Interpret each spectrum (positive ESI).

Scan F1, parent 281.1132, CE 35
46.0286 2% <CH4NO+>
70.0285 4% <C3H4NO+>
88.0390 32% <C3H6NO2+>
91.0539 17% <C7H7+ benzyl/tropylium>
103.0539 7% <C8H7+>
107.0488 3% <C7H7O+>
120.0804 100% <C8H10N+ phenylalanine immonium>
130.0648 6% <C9H8N+>
131.0487 4% <C9H7O+>
166.0859 23% <C9H12NO2+ from *NC(Cc1ccccc1)C(=O)O>
172.0753 3% <C11H10NO+>
175.0863 8% <C10H11N2O+>
200.0702 6% <C12H10NO2+ loss of CH7NO3>
235.1074 4% <C12H15N2O3+ loss of CH2O2>
Interpretation: [M+H]+, C13H16N2O5, c1ccccc1CC(NC(=O)C(N)CC(=O)O)C(=O)O, Asp-Phe [level 2] Regioisomers cannot be ruled out by MS2. (Organic acids and derivatives > Carboxylic acids and derivatives). Elutes at 350 s.

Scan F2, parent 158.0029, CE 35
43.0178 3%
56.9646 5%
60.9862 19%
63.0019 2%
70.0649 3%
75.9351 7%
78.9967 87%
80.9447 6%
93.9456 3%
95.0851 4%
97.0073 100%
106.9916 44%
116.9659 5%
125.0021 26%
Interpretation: Unassigned. Elutes at 350 s.

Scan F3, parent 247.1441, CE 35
60.0806 100% <C3H10N+ protonated trimethylamine>
115.0542 3% <C9H7+>
117.0696 3% <C9H9+>
118.0649 57% <C8H8N+ from *c1c[nH]c2ccccc12>
124.0867 9%
142.0651 3% <C10H8N+>
143.0730 4%
144.0807 20% <C10H10N+>
146.0599 75% <C9H8NO+>
170.0600 5% <C11H8NO+ loss of C3H11NO>
188.0706 46% <C11H10NO2+ loss of C3H9N>
Interpretation: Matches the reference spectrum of Hypaphorine. Formula C14H18N2O2, ion [M+H]+, structure C(Cc1c[nH]c2ccccc12)(C(=O)[O-])[N+](C)(C)C. Class: Organic acids and derivatives > Carboxylic acids and derivatives. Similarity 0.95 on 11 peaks. Elutes at 369 s.

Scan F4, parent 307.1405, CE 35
53.9678 23%
66.0317 20%
76.0757 25% <C3H10NO+>
91.9155 22%
95.9167 22%
224.2757 26%
243.0868 98% <C12H11N4O2+ loss of C2H8O2>
259.0820 100% <C12H11N4O3+ loss of C2H8O>
272.7992 28%
274.1050 40% <C13H14N4O3+•>
289.1287 55% <C14H17N4O3+ loss of H2O>
307.1392 31% <C14H19N4O4+ precursor>
Interpretation: Ion C14H19N4O4+, likely [M+H]+ of C14H18N4O4; structure open. Class: Phenol ethers. Confidence 0.92. Elutes at 355 s.
Possible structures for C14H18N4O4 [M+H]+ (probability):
- Trimethoprim impurity c, COc1cc(C(O)c2cnc(N)nc2N)cc(OC)c1OC: 0.36
- COc1cc(Cc2cnc(=N)n(O)c2N)cc(OC)c1OC: 0.04
- other: 0.60

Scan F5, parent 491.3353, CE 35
257.1621 100% <C14H22N2NaO+>
Interpretation: Ion C28H44N4NaO2+, likely [2M+Na]+ of C14H22N2O; structure open. Class: Benzene and substituted derivatives. This ion alone may not settle the call. Confidence 0.92. Elutes at 385 s.

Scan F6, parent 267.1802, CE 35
45.0333 100% <C2H5O+>
59.0489 42% <C3H7O+>
73.0281 7% <C3H5O2+>
87.0437 2%
89.0594 60% <C4H9O2+>
91.0538 2%
95.0852 2%
103.0750 6% <C5H11O2+>
133.0855 12% <C6H13O3+>
Interpretation: Ion C12H27O6+, likely [M+H]+ of C12H26O6; structure open. Class: Organooxygen compounds. Confidence 0.98. Elutes at 392 s.

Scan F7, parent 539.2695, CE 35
70.0648 5% <C4H8N+>
72.0805 15% <C4H10N+>
86.0961 21% <C5H12N+>
120.0804 100% <C8H10N+>
129.1019 7% <C6H13N2O+>
158.0920 7% <C6H12N3O2+>
173.0553 12% <C6H9N2O4+>
175.1186 11% <C6H15N4O2+>
235.1074 13%
241.1178 7%
292.1287 17%
320.1235 8% <C12H19FN3O6+>
405.2122 5%
445.2507 6%
Interpretation: Best formula C23H37F3N4O7 as [M+H]+; not identified further. Elutes at 384 s.

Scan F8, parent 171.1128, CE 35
41.0384 7% <C3H5+>
55.0540 4% <C4H7+>
58.0649 7% <C3H8N+>
69.0332 34% <C4H5O+>
78.9967 5%
97.0072 4%
98.0961 7% <C6H12N+ loss of C2H3NO2>
126.0909 100% <C7H12NO+ loss of CH3NO>
154.0858 3% <C8H12NO2+ loss of NH3>
Interpretation: Level 2: Levetiracetam | C8H14N2O2 | [M+H]+ | CCC(C(N)=O)N1CCCC1=O. Compound class: Organic acids and derivatives / Carboxylic acids and derivatives. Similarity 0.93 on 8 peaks. Elutes at 357 s.

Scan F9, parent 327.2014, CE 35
87.0438 5% <C4H7O2+>
89.0594 100% <C4H9O2+ from *CCOCCO>
93.1106 2%
95.0849 3%
98.9838 88%
133.0855 49% <C6H13O3+ from *CCOCCOCCO>
174.9916 5%
175.9632 2%
177.1119 5% <C8H17O4+ from *CCOCCOCCOCCO>
309.9883 3%
Interpretation: heptaethylene glycol, OCCOCCOCCOCCOCCOCCOCCO; C14H30O8, [M+H]+. No standard was run. Class: Organooxygen compounds. Confidence 0.95. Elutes at 377 s.
Possible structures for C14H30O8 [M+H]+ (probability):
- heptaethylene glycol, OCCOCCOCCOCCOCCOCCOCCO: 0.95
- other: 0.05

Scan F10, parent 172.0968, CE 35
41.0384 11% <C3H5+>
55.0540 3% <C4H7+>
58.0649 11% <C3H8N+>
69.0332 49% <C4H5O+>
71.9290 9%
72.9368 3%
89.9395 6%
98.0597 2% <C5H8NO+ loss of C3H6O2>
98.0961 9% <C6H12N+ loss of C2H2O3>
107.9500 5%
126.0910 100% <C7H12NO+ loss of CH2O2>
130.9660 5%
Interpretation: Neutral formula C8H13NO3 ([M+H]+); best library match Levetiracetam acid, SMILES CCC(C(=O)O)N1CCCC1=O. Isomers are not excluded. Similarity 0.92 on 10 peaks. Elutes at 387 s.

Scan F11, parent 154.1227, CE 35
55.0176 100% <C3H3O+ loss of C6H13N>
55.0540 8% <C4H7+ loss of C5H9NO>
67.0540 51% <C5H7+ loss of C4H9NO>
72.9369 9%
80.9447 13%
91.0539 25% <C7H7+ loss of C2H9NO>
93.0696 15% <C7H9+ loss of C2H7NO>
95.0852 32% <C7H11+ loss of C2H5NO>
109.1008 12% <C8H13+ loss of CH3NO>
116.9658 10%
119.0851 12% <C9H11+ loss of H2O + NH3>
130.9814 19%
137.0957 20% <C9H13O+ loss of NH3>
154.1222 55% <C9H16NO+ precursor>
Interpretation: Ion formula C9H16NO+; adduct and structure open. Class: Carboxylic acids and derivatives. Confidence 1.00. Elutes at 353 s.

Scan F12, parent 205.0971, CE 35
74.0234 5% <C2H4NO2+>
91.0540 9% <C7H7+>
115.0540 11% <C9H7+ loss of C2H6N2O2>
117.0571 5%
117.0697 7% <C9H9+ loss of C2H4N2O2>
118.0649 100% <C8H8N+ from *c1c[nH]c2ccccc12>
130.0650 6% <C9H8N+ indolylmethyl (quinolinium)>
132.0806 20% <C9H10N+ from *Cc1c[nH]c2ccccc12>
142.0649 6% <C10H8N+ loss of CH5NO2>
143.0728 12% <C10H9N+•>
144.0806 22% <C10H10N+ loss of CH3NO2>
146.0599 79% <C9H8NO+ loss of C2H5NO>
159.0915 7% <C10H11N2+ tryptophan immonium>
188.0705 37% <C11H10NO2+ loss of NH3>
Interpretation: [M+H]+ of Tryptophan (C11H12N2O2); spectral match. NC(Cc1c[nH]c2ccccc12)C(=O)O. (Indoles and derivatives). Elutes at 348 s.

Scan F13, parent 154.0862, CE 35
41.0384 25% <C3H5+>
55.0176 3%
55.0540 5% <C4H7+ loss of C4H5NO2>
58.0649 15% <C3H8N+ loss of C5H4O2>
69.0332 81% <C4H5O+ loss of C4H7NO>
70.0648 3%
72.9369 6%
80.9447 11%
98.0961 12% <C6H12N+ loss of C2O2>
98.9553 4%
112.9709 3%
116.9657 7%
126.0910 100% <C7H12NO+ loss of CO>
130.9814 18%
Interpretation: Ion formula C8H12NO2+; adduct and structure open. Class: Carboxylic acids and derivatives. Confidence 1.00. Elutes at 357 s.

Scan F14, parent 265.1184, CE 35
83.0601 9% <C4H7N2+>
84.0441 72% <C4H6NO+>
91.0539 49% <C7H7+ benzyl/tropylium>
101.0706 4% <C4H9N2O+>
129.0655 11% <C5H9N2O2+>
130.0494 100% <C5H8NO3+ from *C(CCC(=N)O)C(=O)O>
136.0753 13% <C8H10NO+ from *N=C(O)Cc1ccccc1>
147.0760 7% <C5H11N2O3+>
Interpretation: C13H16N2O4, seen as [M+H]+. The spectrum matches Phenylacetylglutamine, N=C(O)CCC(N=C(O)Cc1ccccc1)C(=O)O (MSI level 2). Class: Carboxylic acids and derivatives. Elutes at 386 s.

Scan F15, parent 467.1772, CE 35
85.0280 2%
120.0803 2%
123.0662 24% <C5H7N4+>
230.1159 11%
258.1105 3%
261.0978 7% <C12H13N4O3+>
275.1135 4% <C13H15N4O3+>
291.1451 100% <C14H19N4O3+>
467.1764 7% <C20H27N4O9+ precursor>
Interpretation: Ion C20H27N4O9+, likely [M+H]+ of C20H26N4O9; structure open. Class: Organooxygen compounds. Confidence 0.94. Elutes at 362 s.

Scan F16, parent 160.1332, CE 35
41.0384 5% <C3H5+>
43.0540 6% <C3H7+>
44.0493 2%
55.0540 39% <C4H7+>
55.9341 4%
56.9346 2%
56.9419 3%
69.0695 5% <C5H9+ loss of C3H9NO2>
72.9369 4%
78.9494 4%
97.1008 5% <C7H13+ loss of CH5NO2>
113.9633 2%
114.1273 100% <C7H16N+ loss of CH2O2>
114.9705 4%
Interpretation: Ion formula C8H18NO2+; adduct and structure open. Class: Carboxylic acids and derivatives. Confidence 1.00. Elutes at 387 s.

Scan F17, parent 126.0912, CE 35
41.0384 58% <C3H5+ loss of C4H7NO>
42.0337 3% <C2H4N+ loss of C5H8O>
55.0540 5% <C4H7+ loss of C3H5NO>
56.0492 4% <C3H6N+ loss of C4H6O>
56.9646 4%
58.0649 20% <C3H8N+ loss of C4H4O>
62.0884 7%
69.0332 100% <C4H5O+ loss of C3H7N>
70.0648 5% <C4H8N+ loss of C3H4O>
80.0492 4%
84.9594 5%
98.0597 3%
98.0961 13% <C6H12N+ loss of CO>
126.0909 43% <C7H12NO+ precursor>
Interpretation: Level 3: related to the [M+H]+ ion of N-Vinyl-2-pyrrolidone, C=CN1CCCC1=O, with +CH2 (+14.0157 Da). Formula C7H11NO, [M+H]+. Most simply one more CH2 (methylated form or homolog), position undetermined. The link is tentative. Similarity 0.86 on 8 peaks. Elutes at 386 s.

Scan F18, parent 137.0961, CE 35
41.0384 14% <C3H5+ loss of C6H8O>
43.0176 17% <C2H3O+ loss of C7H10>
55.0176 100% <C3H3O+ loss of C6H10>
55.0540 12% <C4H7+ loss of C5H6O>
67.0539 60% <C5H7+ loss of C4H6O>
79.0539 16% <C6H7+ loss of C3H6O>
81.0695 39% <C6H9+ loss of C3H4O>
91.0538 50% <C7H7+ loss of C2H6O>
92.0572 21%
93.0695 23% <C7H9+ loss of C2H4O>
95.0487 16% <C6H7O+ loss of C3H6>
95.0851 26% <C7H11+ loss of C2H2O>
119.0850 13% <C9H11+ loss of H2O>
137.0956 30% <C9H13O+ precursor>
Interpretation: Ion formula C9H13O+; adduct and structure open. May be an in-source fragment. Confidence 0.99. Elutes at 354 s.

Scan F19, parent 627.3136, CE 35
70.0648 100% <C4H8N+>
72.0805 12% <C4H10N+>
98.0597 16% <C5H8NO+>
169.1330 30% <C9H17N2O+>
188.0703 10% <C11H10NO2+>
197.1280 27% <C10H17N2O2+>
199.1072 19% <C9H15N2O3+>
227.1023 26%
316.1282 11% <C16H18N3O4+>
324.1552 7% <C15H22N3O5+>
342.1654 10% <C15H24N3O6+>
431.1918 14% <C21H27N4O6+>
528.2433 17% <C26H34N5O7+ loss of C5H9NO>
627.3109 16% <C31H43N6O8+ precursor>
Interpretation: Ion C31H43N6O8+, likely [M+H]+ of C31H42N6O8; structure open. Class: Polypeptides. Confidence 0.98. Elutes at 395 s.
Possible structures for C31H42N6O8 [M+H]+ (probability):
- CC(C)C(N)C(=O)N1CCCC1C(=O)N1CCCC1C(=O)NC(CCC(=O)O)C(=O)NC(Cc1c[nH]c2ccccc12)C(=O)O (in silico): 0.21
- other: 0.79

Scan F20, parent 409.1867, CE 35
118.0649 3%
132.0805 2%
144.0806 5% <C10H10N+>
146.0599 32% <C9H8NO+>
159.0915 5% <C10H11N2+>
188.0704 100% <C11H10NO2+>
205.0968 34% <C11H13N2O2+>
Interpretation: Ion formula C22H25N4O4+; adduct and structure open. Class: Indoles and derivatives. Confidence 0.99. Elutes at 347 s.
Possible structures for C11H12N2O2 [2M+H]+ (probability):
- Tryptophan, NC(Cc1c[nH]c2ccccc12)C(=O)O: 0.30
- other: 0.70

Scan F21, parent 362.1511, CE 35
58.0649 18% <C3H8N+>
70.0648 11% <C4H8N+>
72.0805 5% <C4H10N+>
84.0804 4% <C5H10N+>
179.0374 4%
205.0404 4% <C10H6FN2O2+>
205.0767 4% <C11H10FN2O+>
219.0560 9% <C11H8FN2O2+>
221.0717 11% <C11H10FN2O2+>
247.0872 4% <C13H12FN2O2+>
261.1028 100% <C14H14FN2O2+>
316.1453 4% <C17H19FN3O2+ loss of CH2O2>
318.1606 55% <C17H21FN3O2+ loss of CO2>
362.1503 35% <C18H21FN3O4+ precursor>
Interpretation: C18H20FN3O4, seen as [M+H]+. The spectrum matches Levofloxacin, C1CN(c2c(F)cc3c(=O)c(C(=O)O)cn4c3c2OCC4C)CCN1C (MSI level 2). (Organoheterocyclic compounds > Quinolines and derivatives). Elutes at 380 s.

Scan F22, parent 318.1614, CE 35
58.0649 30% <C3H8N+>
70.0648 13% <C4H8N+>
72.0805 6% <C4H10N+>
82.0650 3% <C5H8N+>
84.0805 7% <C5H10N+>
179.0369 4%
205.0403 5% <C10H6FN2O2+>
205.0767 4% <C11H10FN2O+>
219.0559 6% <C11H8FN2O2+ loss of C6H13N>
221.0715 12% <C11H10FN2O2+ loss of C6H11N>
233.0715 3%
247.0875 3% <C13H12FN2O2+ loss of C4H9N>
261.1028 71% <C14H14FN2O2+ loss of C3H7N>
318.1607 100% <C17H21FN3O2+ precursor>
Interpretation: Ion formula C17H21FN3O2+; adduct and structure open. Class: Quinolines and derivatives. May be an in-source fragment. Confidence 0.99. Elutes at 377 s.

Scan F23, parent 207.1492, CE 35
58.0649 100% <C3H8N+>
84.9594 4%
Interpretation: Ion C12H19N2O+, likely [M+H]+ of C12H18N2O; structure open. Confidence 0.99. Elutes at 368 s.
Possible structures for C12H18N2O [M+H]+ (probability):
- Norlidocaine, CCNCC(=O)Nc1c(C)cccc1C: 0.26
- 2-amino-2',6'-butyroxylidide, CCC(N)C(=O)Nc1c(C)cccc1C: 0.03
- other: 0.71

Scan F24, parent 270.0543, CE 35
65.0384 11% <C5H5+>
80.0493 3%
92.0493 100% <C6H6N+>
93.0571 30% <C6H7N+•>
97.0395 3%
107.0602 3%
108.0442 97% <C6H6NO+>
110.0599 16% <C6H8NO+>
115.0501 15% <C4H7N2O2+>
146.0712 4%
147.0791 10%
156.0113 63% <C6H6NO2S+>
160.0868 8% <C9H10N3+>
270.0545 7% <C10H12N3O4S+ precursor>
Interpretation: Ion C10H12N3O4S+, likely [M+H]+ of C10H11N3O4S; structure open. Class: Benzene and substituted derivatives. Confidence 1.00. Elutes at 369 s.
Possible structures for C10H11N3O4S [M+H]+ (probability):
- 5-Hydroxysulfamethoxazole, Nc1ccc(S(=O)(=O)Nc2cc(CO)on2)cc1: 0.54
- other: 0.46

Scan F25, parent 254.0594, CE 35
65.0384 15% <C5H5+>
87.0438 5% <C4H7O2+>
92.0493 100% <C6H6N+>
93.0571 31% <C6H7N+•>
99.0551 27% <C4H7N2O+>
107.0601 6% <C6H7N2+>
108.0442 90% <C6H6NO+>
110.0598 17% <C6H8NO+>
146.0710 4%
147.0789 9%
156.0112 45% <C6H6NO2S+ loss of C4H6N2O>
160.0867 8% <C9H10N3+ loss of CH2O3S>
188.0818 4%
254.0593 7% <C10H12N3O3S+ precursor>
Interpretation: Ion formula C10H12N3O3S+; adduct and structure open. Class: Benzene and substituted derivatives. Confidence 1.00. Elutes at 394 s.

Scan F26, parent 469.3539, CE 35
86.0961 100% <C5H12N+>
235.1803 97% <C14H23N2O+>
236.1838 2%
Interpretation: Ion formula C28H45N4O2+; adduct and structure open. Confidence 0.99. Elutes at 385 s.

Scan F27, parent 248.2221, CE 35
44.0493 3%
57.0696 15% <C4H9+>
69.0696 4%
70.0648 11% <C4H8N+>
88.0753 21% <C4H10NO+>
106.0858 100% <C4H12NO2+>
Interpretation: Ion formula C13H30NO3+; adduct and structure open. Class: Organonitrogen compounds. Confidence 0.99. Elutes at 383 s.

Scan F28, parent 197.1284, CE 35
43.0177 9% <C2H3O+>
56.0494 5% <C3H6N+>
67.0539 11% <C5H7+>
68.0492 7% <C4H6N+>
70.0648 57% <C4H8N+>
80.0491 11% <C5H6N+>
81.0698 6% <C6H9+>
82.0648 19% <C5H8N+>
84.0805 100% <C5H10N+>
93.0697 5% <C7H9+>
95.0854 5% <C7H11+>
130.0860 5% <C6H12NO2+ loss of C4H5N>
134.0960 61% <C9H12N+ loss of CH5NO2>
197.1280 6% <C10H17N2O2+ precursor>
Interpretation: Ion C10H17N2O2+, likely [M+H]+ of C10H16N2O2; structure open. Class: Carboxylic acids and derivatives. Confidence 0.94. Elutes at 353 s.
Possible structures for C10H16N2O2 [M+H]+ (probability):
- alpha-Amino-1H-pyrrole-1-hexanoic acid, NC(CCCCn1cccc1)C(=O)O: 0.36
- C=CC#CNCCCCC(N)C(=O)O (in silico): 0.08
- other: 0.56

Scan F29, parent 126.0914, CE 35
41.0384 51% <C3H5+ loss of C4H7NO>
42.0337 3% <C2H4N+ loss of C5H8O>
55.0540 5% <C4H7+ loss of C3H5NO>
56.0492 4% <C3H6N+ loss of C4H6O>
58.0649 18% <C3H8N+ loss of C4H4O>
69.0332 100% <C4H5O+ loss of C3H7N>
70.0648 4% <C4H8N+ loss of C3H4O>
80.0491 2%
98.0597 4%
98.0961 15% <C6H12N+ loss of CO>
126.0910 53% <C7H12NO+ precursor>
Interpretation: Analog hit: N-Vinyl-2-pyrrolidone | C=CN1CCCC1=O | [M+H]+ | delta +14.0157 | +CH2. That gives C7H11NO ([M+H]+). Reads as one more CH2 (methylated form or homolog). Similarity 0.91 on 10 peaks. Elutes at 361 s.

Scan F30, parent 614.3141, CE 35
70.0648 47% <C4H8N+>
72.0805 6% <C4H10N+>
86.0963 2%
127.0862 5% <C6H11N2O+>
133.0603 5% <C4H9N2O3+>
155.0811 17% <C7H11N2O2+>
173.0554 3%
190.0820 8% <C6H12N3O4+>
201.1230 22% <C9H17N2O3+>
229.1181 7%
270.1084 3%
287.1349 100% <C11H19N4O5+>
328.1865 3%
Interpretation: Ion formula C26H44N7O10+; adduct and structure open. Class: Carboxylic acids and derivatives. Confidence 0.98. Elutes at 374 s.

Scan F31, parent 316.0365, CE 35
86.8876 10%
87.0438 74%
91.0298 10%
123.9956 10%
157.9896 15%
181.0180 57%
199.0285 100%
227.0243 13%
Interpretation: Unassigned. Elutes at 360 s.

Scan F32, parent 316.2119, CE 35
62.0598 5% <C2H8NO+>
81.0696 11% <C6H9+>
84.0805 6% <C5H10N+>
102.0910 100% <C5H12NO+>
115.0386 5% <C5H7O3+>
123.1165 20% <C9H15+>
128.1066 4%
316.2115 7% <C16H30NO5+ precursor>
Interpretation: Ion C16H30NO5+, likely [M+H]+ of C16H29NO5; structure open. Class: Fatty Acyls. Confidence 0.90. Elutes at 369 s.
Possible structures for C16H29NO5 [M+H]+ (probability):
- COC(=O)CCC(=O)OCCN1C(C)(C)CC(O)CC1(C)C: 0.06
- CC1(C)CC(OC(=O)CCCC(=O)O)CC(C)(C)N1CCO (in silico): 0.03
- COC(=O)CCC(=O)OC1CC(C)(C)N(CCO)C(C)(C)C1 (in silico): 0.03
- other: 0.88

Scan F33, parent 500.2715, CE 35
70.0649 28% <C4H8N+>
72.0805 16% <C4H10N+>
86.0961 4%
173.0917 100% <C7H13N2O3+>
201.1229 35% <C9H17N2O3+>
229.1181 16% <C10H17N2O4+>
328.1860 5% <C15H26N3O5+>
Interpretation: Ion C22H38N5O8+, likely [M+H]+ of C22H37N5O8; structure open. Confidence 1.00. Elutes at 381 s.
Possible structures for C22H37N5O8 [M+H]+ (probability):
- CC(C)CC(NC(=O)C(N)CC(=O)O)C(=O)NC(C(=O)N1CCCC1C(=O)NCC(=O)O)C(C)C (in silico): 0.06
- CC(C)CC(N)C(=O)NC(CC(=O)O)C(=O)NC(C(=O)N1CCCC1C(=O)NCC(=O)O)C(C)C (in silico): 0.04
- other: 0.90

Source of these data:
Organism or sample type: Homo sapiens
Mass spectrometer: Thermo Orbitrap Fusion Lumos Tribrid
Sample metadata: material: bone marrow serum; treatment: CD19 CAR T cell therapy; time: day 28 after CAR T infusion; method: reversed-phase positive; clinical group: leukemia, long-term responder to CD19 CAR T therapy; sample source: Bone marrow serum
Study: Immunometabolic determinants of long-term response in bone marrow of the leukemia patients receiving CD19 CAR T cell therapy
